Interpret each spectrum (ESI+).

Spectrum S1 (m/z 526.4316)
89.0598 (I=100)
133.0860 (I=78)
327.2018 (I=48) C14H31O8+
177.1123 (I=18)
283.1753 (I=4) C12H27O7+
239.1490 (I=4)
221.1388 (I=4)
87.0443 (I=3)
195.1228 (I=1)
526.4296 (I=1) C27H60NO8+ precursor
ID: Likely formula C27H56O8 ([M+NH4]+, ion C27H60NO8+). Class: Organooxygen compounds. Estimated probability 0.99. Elutes at 6.4 min.
Structure candidates for C27H56O8 [M+NH4]+, most likely first: CCCCCCCCCCCCCOCCOCCOCCOCCOCCOCCOCCO (19%) | CCCCCCCCCCCC(C)OCCOCCOCCOCCOCCOCCOCCO (in silico) (10%) | none of these (71%)

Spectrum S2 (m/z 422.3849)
195.1228 (I=100) C8H19O5+
89.0599 (I=42)
133.0861 (I=29)
422.3824 (I=6) C23H52NO5+ precursor
177.1125 (I=5)
151.0965 (I=4)
107.0709 (I=3)
267.9305 (I=2)
343.1409 (I=2)
215.8428 (I=2)
ID: Likely formula C23H48O5 ([M+NH4]+, ion C23H52NO5+). Estimated probability 0.93. Elutes at 6.5 min.
Structure candidates for C23H48O5 [M+NH4]+, most likely first: 2-[2-[2-(2-pentadecoxyethoxy)ethoxy]ethoxy]ethanol, CCCCCCCCCCCCCCCOCCOCCOCCOCCO (48%) | none of these (52%)

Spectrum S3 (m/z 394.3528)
195.1229 (I=100) C8H19O5+
89.0598 (I=98)
133.0861 (I=53)
151.0966 (I=9) C6H15O4+
177.1122 (I=9)
107.0703 (I=8) C4H11O3+
377.3287 (I=5)
104.1010 (I=3)
85.1012 (I=3)
299.7451 (I=3)
ID: Likely formula C21H44O5 ([M+NH4]+, ion C21H48NO5+). Class: Organooxygen compounds. Estimated probability 0.98. Elutes at 6.5 min.
Structure candidates for C21H44O5 [M+NH4]+, most likely first: 2-[2-[2-(2-tridecoxyethoxy)ethoxy]ethoxy]ethanol, CCCCCCCCCCCCCOCCOCCOCCOCCO (13%) | 2-[2-[2-(2-tridecan-7-yloxyethoxy)ethoxy]ethoxy]ethanol, CCCCCCC(CCCCCC)OCCOCCOCCOCCO (6%) | CCCCCCCCCCCC(C)OCCOCCOCCOCCO (in silico) (4%) | none of these (77%)

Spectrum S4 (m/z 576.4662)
105.0006 (I=100) C3H5O2S+
85.1013 (I=13) C6H13+
531.4070 (I=10) C30H59O5S+
345.2095 (I=9)
97.1013 (I=8) C7H13+
111.1168 (I=7) C8H15+
123.0110 (I=6) C3H7O3S+
273.1897 (I=5) C15H29O2S+
77.0061 (I=5) C2H5OS+
291.1997 (I=4)
ID: Likely formula C32H62O5S ([M+NH4]+, ion C32H66NO5S+). Class: Carboxylic acids and derivatives. Estimated probability 0.95. Elutes at 6.6 min.

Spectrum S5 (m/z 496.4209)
89.0598 (I=100)
133.0860 (I=61)
283.1754 (I=55) C12H27O7+
177.1122 (I=16)
195.1221 (I=4)
239.1492 (I=3)
87.0443 (I=2)
151.0968 (I=2)
316.9843 (I=1)
107.0704 (I=1)
ID: Likely formula C26H54O7 ([M+NH4]+, ion C26H58NO7+). Class: Organooxygen compounds. Estimated probability 0.92. Elutes at 6.6 min.
Structure candidates for C26H54O7 [M+NH4]+, most likely first: 3,6,9,12,15,18-Hexaoxadotriacontan-1-ol, CCCCCCCCCCCCCCOCCOCCOCCOCCOCCOCCO (30%) | CCCCCCCCCCCCC(C)OCCOCCOCCOCCOCCOCCO (in silico) (7%) | none of these (63%)

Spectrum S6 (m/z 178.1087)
137.0823 (I=100) C6H9N4+
161.0824 (I=81) C8H9N4+
178.1088 (I=66) C8H12N5+ precursor
136.0871 (I=33) C7H10N3+
95.0605 (I=32) C5H7N2+
110.0715 (I=30) C5H8N3+
96.0557 (I=24) C4H6N3+
120.0558 (I=18) C6H6N3+
151.0978 (I=7) C7H11N4+
154.0982 (I=7)
ID: Composition C8H12N5+; not identified further. Estimated probability 1.00. Elutes at 6.7 min.

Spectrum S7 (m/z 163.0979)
163.0979 (I=100) C8H11N4+ precursor
122.0714 (I=91) C6H8N3+
123.0792 (I=42) C6H9N3+•
82.0527 (I=38)
81.0449 (I=37) C4H5N2+
136.0871 (I=29) C7H10N3+
140.0820 (I=19)
97.0761 (I=12) C5H9N2+
95.0605 (I=11) C5H7N2+
121.0762 (I=4) C7H9N2+
ID: Composition C8H11N4+; not identified further. Estimated probability 1.00. Elutes at 6.7 min.

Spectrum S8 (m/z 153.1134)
112.0870 (I=100) C5H10N3+
153.1135 (I=65) C7H13N4+ precursor
136.0871 (I=38) C7H10N3+
110.0714 (I=32) C5H8N3+
111.0917 (I=28) C6H11N2+
95.0605 (I=21) C5H7N2+
111.0795 (I=20)
85.0762 (I=14) C4H9N2+
109.0761 (I=7) C6H9N2+
126.1028 (I=4) C6H12N3+
ID: Composition C7H13N4+; not identified further. Estimated probability 1.00. Elutes at 6.8 min.

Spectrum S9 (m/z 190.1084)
149.0822 (I=100) C7H9N4+
190.1084 (I=35) C9H12N5+ precursor
173.0822 (I=17) C9H9N4+
108.0560 (I=11) C5H6N3+
80.0497 (I=10) C5H6N+
122.0713 (I=9) C6H8N3+
150.0900 (I=8)
148.0869 (I=7) C8H10N3+
163.0977 (I=7) C8H11N4+
124.0871 (I=7) C6H10N3+
ID: Composition C9H12N5+; not identified further. Estimated probability 0.99. Elutes at 7.2 min.

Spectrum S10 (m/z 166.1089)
125.0823 (I=100) C5H9N4+
166.1091 (I=31) C7H12N5+ precursor
124.0871 (I=25) C6H10N3+
149.0820 (I=18) C7H9N4+
123.0917 (I=2)
83.0606 (I=2)
107.0605 (I=1)
84.0558 (I=1)
148.0867 (I=1)
149.1071 (I=1)
ID: Composition C7H12N5+; not identified further. Estimated probability 1.00. Elutes at 7.2 min.

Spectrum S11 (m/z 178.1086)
137.0822 (I=100) C6H9N4+
161.0822 (I=73) C8H9N4+
178.1086 (I=65) C8H12N5+ precursor
136.0870 (I=26) C7H10N3+
110.0714 (I=26) C5H8N3+
95.0604 (I=25) C5H7N2+
96.0556 (I=19) C4H6N3+
120.0557 (I=16) C6H6N3+
122.0714 (I=8) C6H8N3+
111.0795 (I=5)
ID: Composition C8H12N5+; not identified further. Estimated probability 1.00. Elutes at 7.2 min.

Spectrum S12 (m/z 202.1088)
161.0823 (I=100) C8H9N4+
202.1087 (I=54) C10H12N5+ precursor
120.0557 (I=22) C6H6N3+
179.0929 (I=22)
93.0449 (I=10) C5H5N2+
79.0293 (I=7) C4H3N2+
134.0713 (I=7) C7H8N3+
162.0901 (I=6)
175.0979 (I=6) C9H11N4+
121.0639 (I=5)
ID: Composition C10H12N5+; not identified further. Estimated probability 0.99. Elutes at 7.2 min.

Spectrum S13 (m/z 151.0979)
151.0978 (I=100) C7H11N4+ precursor
111.0792 (I=71)
110.0714 (I=66) C5H8N3+
134.0713 (I=28) C7H8N3+
124.0870 (I=19) C6H10N3+
81.0450 (I=13) C4H5N2+
83.0606 (I=11) C4H7N2+
109.0762 (I=10) C6H9N2+
93.0448 (I=9) C5H5N2+
122.0713 (I=6) C6H8N3+
ID: Composition C7H11N4+; not identified further. Estimated probability 0.99. Elutes at 7.4 min.

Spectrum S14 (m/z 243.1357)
202.1089 (I=100) C10H12N5+
161.0824 (I=80) C8H9N4+
220.1196 (I=72)
179.0932 (I=35)
243.1356 (I=25) C12H15N6+ precursor
120.0559 (I=11) C6H6N3+
95.0605 (I=4) C5H7N2+
163.0981 (I=4) C8H11N4+
160.0861 (I=4)
173.0816 (I=4)
ID: Composition C12H15N6+; not identified further. This ion alone may not settle the call. Estimated probability 0.97. Elutes at 7.6 min.

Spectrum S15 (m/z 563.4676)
209.1173 (I=100) C12H17O3+
237.1123 (I=97) C13H17O4+
293.1747 (I=13) C17H25O4+
181.0501 (I=9) C9H9O4+
153.0542 (I=8) C8H9O3+
191.1063 (I=7) C12H15O2+
111.0445 (I=5) C6H7O2+
181.1234 (I=4)
507.4040 (I=3)
219.1020 (I=3)
ID: Likely formula C35H62O5 ([M+H]+, ion C35H63O5+). Estimated probability 0.97. Elutes at 7.7 min.

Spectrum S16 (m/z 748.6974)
158.1177 (I=100) C8H16NO2+
140.1071 (I=66)
422.3634 (I=15)
95.0856 (I=13) C7H11+
97.1011 (I=5) C7H13+
404.3535 (I=5) C26H46NO2+
123.0806 (I=3)
467.3315 (I=2)
122.0968 (I=2)
112.1119 (I=1)
ID: The ion is best explained as C51H90NO2+. Elutes at 7.8 min.

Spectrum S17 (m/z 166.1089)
125.0823 (I=100) C5H9N4+
166.1089 (I=32) C7H12N5+ precursor
149.0821 (I=18) C7H9N4+
124.0871 (I=17) C6H10N3+
84.0557 (I=2)
123.0916 (I=1)
107.0606 (I=1)
83.0606 (I=1)
149.1068 (I=1)
ID: Composition C7H12N5+; not identified further. Estimated probability 1.00. Elutes at 7.9 min.

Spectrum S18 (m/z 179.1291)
137.0823 (I=100) C6H9N4+
179.1289 (I=40) C9H15N4+ precursor
95.0605 (I=26) C5H7N2+
138.1025 (I=15) C7H12N3+
162.1024 (I=14) C9H12N3+
97.0762 (I=9) C5H9N2+
136.0873 (I=9) C7H10N3+
110.0713 (I=8) C5H8N3+
81.0450 (I=8) C4H5N2+
121.0759 (I=7) C7H9N2+
ID: Composition C9H15N4+; not identified further. Estimated probability 0.99. Elutes at 7.9 min.

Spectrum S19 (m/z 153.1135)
112.0870 (I=100) C5H10N3+
153.1135 (I=59) C7H13N4+ precursor
136.0871 (I=42) C7H10N3+
111.0917 (I=25) C6H11N2+
95.0605 (I=24) C5H7N2+
110.0714 (I=23) C5H8N3+
111.0795 (I=15)
85.0762 (I=12) C4H9N2+
109.0761 (I=9) C6H9N2+
126.1027 (I=4) C6H12N3+
ID: Composition C7H13N4+; not identified further. Estimated probability 1.00. Elutes at 8.0 min.

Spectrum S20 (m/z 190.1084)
149.0822 (I=100) C7H9N4+
190.1083 (I=29) C9H12N5+ precursor
173.0824 (I=15) C9H9N4+
122.0714 (I=8) C6H8N3+
80.0497 (I=8) C5H6N+
108.0558 (I=7) C5H6N3+
148.0868 (I=7) C8H10N3+
150.0900 (I=7)
163.0977 (I=7) C8H11N4+
132.0557 (I=6) C7H6N3+
ID: Composition C9H12N5+; not identified further. Estimated probability 0.99. Elutes at 8.0 min.

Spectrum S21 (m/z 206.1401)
165.1136 (I=100) C8H13N4+
124.0870 (I=86) C6H10N3+
148.0870 (I=62) C8H10N3+
83.0606 (I=50) C4H7N2+
206.1403 (I=47) C10H16N5+ precursor
189.1133 (I=40) C10H13N4+
107.0605 (I=24) C6H7N2+
164.0929 (I=18) C7H10N5+
174.0905 (I=17) C9H10N4+•
133.0638 (I=14) C7H7N3+•
ID: Composition C10H16N5+; not identified further. Estimated probability 0.99. Elutes at 8.1 min.

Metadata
MS platform: Q Exactive
Study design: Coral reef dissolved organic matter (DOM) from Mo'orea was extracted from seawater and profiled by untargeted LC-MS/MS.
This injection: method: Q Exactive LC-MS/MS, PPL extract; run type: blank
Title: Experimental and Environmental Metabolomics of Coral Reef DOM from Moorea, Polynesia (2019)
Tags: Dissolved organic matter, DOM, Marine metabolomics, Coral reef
